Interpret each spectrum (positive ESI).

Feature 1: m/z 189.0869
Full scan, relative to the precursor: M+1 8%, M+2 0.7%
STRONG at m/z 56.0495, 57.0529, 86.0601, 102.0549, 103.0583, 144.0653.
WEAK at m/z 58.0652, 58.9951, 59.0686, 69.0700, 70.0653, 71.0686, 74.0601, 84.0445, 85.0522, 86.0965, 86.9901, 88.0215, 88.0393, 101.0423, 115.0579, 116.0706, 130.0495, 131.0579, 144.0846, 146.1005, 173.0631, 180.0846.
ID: Ion formula C7H13N2O4+; adduct and structure open. Observed at 5.9 min. Collision energy 35.
Peak formulas, by exact mass: 144.0653 = C6H10NO3+ | 130.0495 = C5H8NO3+ | 116.0706 = C5H10NO2+ | 102.0549 = C4H8NO2+ | 88.0393 = C3H6NO2+ | 86.0965 = C5H12N+ | 86.0601 = C4H8NO+ | 84.0445 = C4H6NO+ | 74.0601 = C3H8NO+ | 70.0653 = C4H8N+ | 58.0652 = C3H8N+ | 56.0495 = C3H6N+

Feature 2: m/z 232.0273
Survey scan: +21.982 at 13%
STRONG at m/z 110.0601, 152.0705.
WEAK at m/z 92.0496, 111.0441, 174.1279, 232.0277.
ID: Level 2: Paracetamol sulfate | C8H9NO5S | [M+H]+ | CC(=O)Nc1ccc(OS(=O)(=O)O)cc1 No standard was run, so an isomer is possible. Compound class: Organic sulfuric acids and derivatives. Observed at 6.0 min. Collision energy 35.
Peak formulas, by exact mass: 232.0277 = precursor | 152.0705 = C8H10NO2+ (piece *Oc1ccc(NC(C)=O)cc1) | 111.0441 = C6H7O2+ | 110.0601 = C6H8NO+ | 92.0496 = C6H6N+

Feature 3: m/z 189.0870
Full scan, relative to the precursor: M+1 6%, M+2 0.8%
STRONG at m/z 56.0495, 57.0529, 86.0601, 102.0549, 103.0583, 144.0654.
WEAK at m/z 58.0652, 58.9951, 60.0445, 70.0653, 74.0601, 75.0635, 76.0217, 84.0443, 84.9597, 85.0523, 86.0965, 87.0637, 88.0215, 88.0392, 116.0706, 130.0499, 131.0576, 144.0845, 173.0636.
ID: Ion formula C7H13N2O4+; adduct and structure open. Observed at 5.8 min. Collision energy 35.
Peak formulas, by exact mass: 144.0654 = C6H10NO3+ | 130.0499 = C5H8NO3+ | 116.0706 = C5H10NO2+ | 102.0549 = C4H8NO2+ | 88.0392 = C3H6NO2+ | 86.0965 = C5H12N+ | 86.0601 = C4H8NO+ | 84.0443 = C4H6NO+ | 74.0601 = C3H8NO+ | 58.0652 = C3H8N+ | 56.0495 = C3H6N+

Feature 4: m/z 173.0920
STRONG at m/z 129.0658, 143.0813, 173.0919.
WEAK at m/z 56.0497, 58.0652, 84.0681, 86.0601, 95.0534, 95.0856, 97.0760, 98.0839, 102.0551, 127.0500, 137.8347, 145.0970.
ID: Ion formula C7H13N2O3+; adduct and structure open. Observed at 6.0 min. Collision energy 35.
Peak formulas, by exact mass: 173.0919 = precursor | 145.0970 = C6H13N2O2+ | 143.0813 = C6H11N2O2+ | 129.0658 = C5H9N2O2+ | 127.0500 = C5H7N2O2+ | 102.0551 = C4H8NO2+ | 97.0760 = C5H9N2+ | 86.0601 = C4H8NO+ | 58.0652 = C3H8N+ | 56.0497 = C3H6N+

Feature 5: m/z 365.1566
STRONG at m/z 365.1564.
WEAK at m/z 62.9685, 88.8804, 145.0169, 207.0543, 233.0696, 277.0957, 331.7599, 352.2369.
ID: Unassigned. Observed at 6.0 min. Collision energy 35.

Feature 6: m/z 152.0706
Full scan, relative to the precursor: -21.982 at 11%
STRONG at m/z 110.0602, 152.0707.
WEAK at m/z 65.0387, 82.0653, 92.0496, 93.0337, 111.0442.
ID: Ion formula C8H10NO2+; adduct and structure open. Possibly formed in the source. Observed at 5.9 min. Collision energy 35.
Peak formulas, by exact mass: 152.0707 = precursor | 111.0442 = C6H7O2+ | 110.0602 = C6H8NO+ | 93.0337 = C6H5O+ | 92.0496 = C6H6N+ | 65.0387 = C5H5+

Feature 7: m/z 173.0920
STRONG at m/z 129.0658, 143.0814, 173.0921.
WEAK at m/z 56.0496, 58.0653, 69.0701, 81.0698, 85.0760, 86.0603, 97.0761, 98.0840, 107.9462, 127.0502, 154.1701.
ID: Ion formula C7H13N2O3+; adduct and structure open. Observed at 5.9 min. Collision energy 35.
Peak formulas, by exact mass: 173.0921 = precursor | 143.0814 = C6H11N2O2+ | 129.0658 = C5H9N2O2+ | 127.0502 = C5H7N2O2+ | 97.0761 = C5H9N2+ | 86.0603 = C4H8NO+ | 85.0760 = C4H9N2+ | 81.0698 = C6H9+ | 69.0701 = C5H9+ | 58.0653 = C3H8N+ | 56.0496 = C3H6N+

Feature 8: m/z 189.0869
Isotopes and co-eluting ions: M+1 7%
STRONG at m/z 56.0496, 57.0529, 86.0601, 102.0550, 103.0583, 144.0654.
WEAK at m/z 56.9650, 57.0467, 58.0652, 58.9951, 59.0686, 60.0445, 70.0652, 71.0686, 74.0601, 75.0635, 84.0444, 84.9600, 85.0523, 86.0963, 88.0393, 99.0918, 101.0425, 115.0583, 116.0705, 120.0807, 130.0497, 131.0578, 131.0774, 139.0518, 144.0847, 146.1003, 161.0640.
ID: Ion formula C7H13N2O4+; adduct and structure open. Observed at 6.0 min. Collision energy 35.
Peak formulas, by exact mass: 144.0654 = C6H10NO3+ | 116.0705 = C5H10NO2+ | 102.0550 = C4H8NO2+ | 86.0963 = C5H12N+ | 86.0601 = C4H8NO+ | 84.0444 = C4H6NO+ | 74.0601 = C3H8NO+ | 70.0652 = C4H8N+ | 60.0445 = C2H6NO+ | 58.0652 = C3H8N+ | 56.0496 = C3H6N+

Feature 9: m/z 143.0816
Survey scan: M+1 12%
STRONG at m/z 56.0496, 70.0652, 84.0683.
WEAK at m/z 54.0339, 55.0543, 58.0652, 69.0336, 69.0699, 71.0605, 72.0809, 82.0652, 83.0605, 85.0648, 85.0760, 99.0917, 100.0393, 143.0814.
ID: Ion formula C6H11N2O2+; adduct and structure open. Observed at 5.9 min. Collision energy 35.
Peak formulas, by exact mass: 143.0814 = precursor | 100.0393 = C4H6NO2+ | 99.0917 = C5H11N2+ | 85.0760 = C4H9N2+ | 85.0648 = C5H9O+ | 83.0605 = C4H7N2+ | 82.0652 = C5H8N+ | 71.0605 = C3H7N2+ | 70.0652 = C4H8N+ | 69.0699 = C5H9+ | 69.0336 = C4H5O+ | 58.0652 = C3H8N+ | 56.0496 = C3H6N+ | 55.0543 = C4H7+ | 54.0339 = C3H4N+

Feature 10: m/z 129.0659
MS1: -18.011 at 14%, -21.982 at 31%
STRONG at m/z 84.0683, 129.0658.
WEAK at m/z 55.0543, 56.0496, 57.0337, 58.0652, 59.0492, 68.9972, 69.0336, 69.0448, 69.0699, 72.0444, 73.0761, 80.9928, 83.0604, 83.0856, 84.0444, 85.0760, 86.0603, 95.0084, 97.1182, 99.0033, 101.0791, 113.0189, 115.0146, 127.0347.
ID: Ion formula C5H9N2O2+; adduct and structure open. Observed at 5.9 min. Collision energy 35.
Peak formulas, by exact mass: 129.0658 = precursor | 86.0603 = C4H8NO+ | 85.0760 = C4H9N2+ | 84.0444 = C4H6NO+ | 83.0604 = C4H7N2+ | 73.0761 = C3H9N2+ | 72.0444 = C3H6NO+ | 69.0448 = C3H5N2+ | 69.0336 = C4H5O+ | 68.9972 = C3HO2+ | 59.0492 = C3H7O+ | 58.0652 = C3H8N+ | 57.0337 = C3H5O+ | 56.0496 = C3H6N+ | 55.0543 = C4H7+

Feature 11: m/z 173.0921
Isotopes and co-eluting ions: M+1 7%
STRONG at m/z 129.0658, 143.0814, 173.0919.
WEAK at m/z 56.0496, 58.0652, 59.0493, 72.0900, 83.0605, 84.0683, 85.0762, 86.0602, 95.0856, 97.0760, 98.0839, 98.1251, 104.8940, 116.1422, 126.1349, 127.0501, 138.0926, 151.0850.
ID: Ion formula C7H13N2O3+; adduct and structure open. Observed at 5.9 min. Collision energy 35.
Peak formulas, by exact mass: 173.0919 = precursor | 143.0814 = C6H11N2O2+ | 129.0658 = C5H9N2O2+ | 127.0501 = C5H7N2O2+ | 97.0760 = C5H9N2+ | 86.0602 = C4H8NO+ | 85.0762 = C4H9N2+ | 83.0605 = C4H7N2+ | 59.0493 = C3H7O+ | 58.0652 = C3H8N+ | 56.0496 = C3H6N+

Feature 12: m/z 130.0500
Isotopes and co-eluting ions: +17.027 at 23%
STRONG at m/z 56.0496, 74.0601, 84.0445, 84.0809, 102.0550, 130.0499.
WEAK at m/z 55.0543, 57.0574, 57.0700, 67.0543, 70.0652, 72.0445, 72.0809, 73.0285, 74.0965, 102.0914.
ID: Ion formula C5H8NO3+; adduct and structure open. Class: Carboxylic acids and derivatives. Observed at 5.9 min. Collision energy 35.
Peak formulas, by exact mass: 130.0499 = precursor | 102.0550 = C4H8NO2+ | 84.0445 = C4H6NO+ | 74.0601 = C3H8NO+ | 73.0285 = C3H5O2+ | 72.0445 = C3H6NO+ | 56.0496 = C3H6N+ | 55.0543 = C4H7+

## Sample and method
Mass spectrometer: Thermo Orbitrap ID-X tribrid
Study design: Plasma metabolomics of adult COVID-19 patients to find metabolite changes linked to disease severity (non-severe outpatients versus severe hospitalized patients).
Sample: run type: pooled QC; material: Blood (plasma); chromatography: Reversed phase; Thermo Accucore C18 (100 2.1mm, 2.6um)
Study: Metabolomics of COVID patients
